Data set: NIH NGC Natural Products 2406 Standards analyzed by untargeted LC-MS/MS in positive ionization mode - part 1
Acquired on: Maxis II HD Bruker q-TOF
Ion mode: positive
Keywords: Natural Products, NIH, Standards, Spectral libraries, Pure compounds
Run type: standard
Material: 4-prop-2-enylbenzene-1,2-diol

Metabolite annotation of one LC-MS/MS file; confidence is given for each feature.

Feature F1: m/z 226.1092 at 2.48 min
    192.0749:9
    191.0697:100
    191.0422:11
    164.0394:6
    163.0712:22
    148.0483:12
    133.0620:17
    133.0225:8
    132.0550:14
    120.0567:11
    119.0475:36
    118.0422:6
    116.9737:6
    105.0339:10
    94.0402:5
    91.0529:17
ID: Composition C11H16NO4+; not identified further. (p = 0.91).
Annotated peaks: 191.0697 C11H11O3+ (H2O + NH3 lost); 119.0475 C8H7O+; 105.0339 C7H5O+; 91.0529 C7H7+

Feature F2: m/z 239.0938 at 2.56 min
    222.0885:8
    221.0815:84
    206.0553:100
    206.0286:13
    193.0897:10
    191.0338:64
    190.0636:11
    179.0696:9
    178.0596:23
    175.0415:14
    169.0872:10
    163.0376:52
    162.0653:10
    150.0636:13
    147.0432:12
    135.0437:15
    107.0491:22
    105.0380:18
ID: C12H15O5+; most likely C12H14O5 as [M+H]+. No structure assigned. (p = 0.99).
Structure candidates for C12H14O5 [M+H]+, most likely first: 3-(2,4,5-trimethoxyphenyl)prop-2-enoic acid, COc1cc(OC)c(OC)cc1C=CC(=O)O, p=0.20; 2, 3, 4-Trimethoxycinnamate, COc1ccc(C=CC(=O)O)c(OC)c1OC, p=0.17; 3,4,5-Trimethoxycinnamic acid, COc1cc(C=CC(=O)O)cc(OC)c1OC, p=0.08; 3-(2,3,5-trimethoxyphenyl)prop-2-enoic acid, COc1cc(C=CC(=O)O)c(OC)c(OC)c1, p=0.06; 3-(2,3,6-trimethoxyphenyl)prop-2-enoic acid, COc1ccc(OC)c(OC)c1C=CC(=O)O, p=0.04; not listed, p=0.45
Annotated peaks: 221.0815 C12H13O4+ (H2O lost); 191.0338 C10H7O4+ (C2H8O lost); 179.0696 C10H11O3+ (C2H4O2 lost); 169.0872 C9H13O3+ (C3H2O2 lost); 163.0376 C9H7O3+ (C3H8O2 lost); 147.0432 C9H7O2+ (C3H8O3 lost); 135.0437 C8H7O2+; 107.0491 C7H7O+

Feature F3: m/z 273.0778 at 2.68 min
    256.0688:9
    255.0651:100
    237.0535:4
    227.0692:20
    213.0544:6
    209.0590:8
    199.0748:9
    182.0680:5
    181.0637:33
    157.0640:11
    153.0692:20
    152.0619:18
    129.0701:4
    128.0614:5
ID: C15H13O5+; most likely C15H12O5 as [M+H]+. No structure assigned. Class: Benzene and substituted derivatives. (p = 0.93).
Structure candidates for C15H12O5 [M+H]+, most likely first: Thunberginol c, O=C1OC(c2ccc(O)cc2)Cc2cc(O)cc(O)c21, p=0.15; not listed, p=0.85
Annotated peaks: 255.0651 C15H11O4+ (H2O lost); 237.0535 C15H9O3+ (2 H2O lost); 227.0692 C14H11O3+ (CH2O2 lost); 213.0544 C13H9O3+ (C2H4O2 lost); 209.0590 C14H9O2+ (CH2O2 + H2O lost); 199.0748 C13H11O2+ (C2H2O3 lost); 181.0637 C13H9O+ (C2H4O4 lost); 157.0640 C11H9O+; 153.0692 C12H9+; 129.0701 C10H9+

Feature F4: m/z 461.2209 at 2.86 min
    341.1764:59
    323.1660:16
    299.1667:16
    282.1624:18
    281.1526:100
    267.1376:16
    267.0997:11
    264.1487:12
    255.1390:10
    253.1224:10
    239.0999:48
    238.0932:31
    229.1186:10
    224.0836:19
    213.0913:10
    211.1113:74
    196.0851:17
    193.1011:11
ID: Composition C25H33O8+; not identified further. (p = 0.94).
Annotated peaks: 341.1764 C21H25O4+; 323.1660 C21H23O3+; 299.1667 C19H23O3+; 281.1526 C19H21O2+; 267.1376 C18H19O2+; 267.0997 C17H15O3+; 255.1390 C17H19O2+; 253.1224 C17H17O2+; 213.0913 C14H13O2+; 211.1113 C15H15O+; 193.1011 C15H13+

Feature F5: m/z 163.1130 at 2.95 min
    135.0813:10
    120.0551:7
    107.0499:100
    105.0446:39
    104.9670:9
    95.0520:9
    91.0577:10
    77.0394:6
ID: Composition C11H15O+; not identified further. (p = 1.00).
Annotated peaks: 135.0813 C9H11O+ (C2H4 lost); 107.0499 C7H7O+ (C4H8 lost); 77.0394 C6H5+ (C5H10O lost)

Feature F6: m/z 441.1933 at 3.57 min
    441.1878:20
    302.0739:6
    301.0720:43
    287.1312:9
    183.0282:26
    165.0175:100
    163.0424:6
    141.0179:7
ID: Composition C25H29O7+; not identified further. Class: Flavonoids. (p = 1.00).
Annotated peaks: 441.1878 precursor; 301.0720 C16H13O6+; 287.1312 C17H19O4+; 183.0282 C8H7O5+; 165.0175 C8H5O4+; 141.0179 C6H5O4+

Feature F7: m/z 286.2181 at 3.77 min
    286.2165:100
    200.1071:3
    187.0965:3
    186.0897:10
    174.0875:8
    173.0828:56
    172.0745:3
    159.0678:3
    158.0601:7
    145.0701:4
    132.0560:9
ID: C19H28NO+; most likely C19H27NO as [M+H]+. No structure assigned. (p = 0.99).
Structure candidates for C19H27NO [M+H]+, most likely first: 1-Methyl-2-nonylquinolin-4(1H)-one, CCCCCCCCCc1cc(=O)c2ccccc2n1C, p=0.30; 1,3-dimethyl-2-octylquinolin-4-one, CCCCCCCCc1c(C)c(=O)c2ccccc2n1C, p=0.04; not listed, p=0.66
Annotated peaks: 286.2165 precursor; 200.1071 C13H14NO+ (C6H14 lost); 186.0897 C12H12NO+; 172.0745 C11H10NO+; 158.0601 C10H8NO+
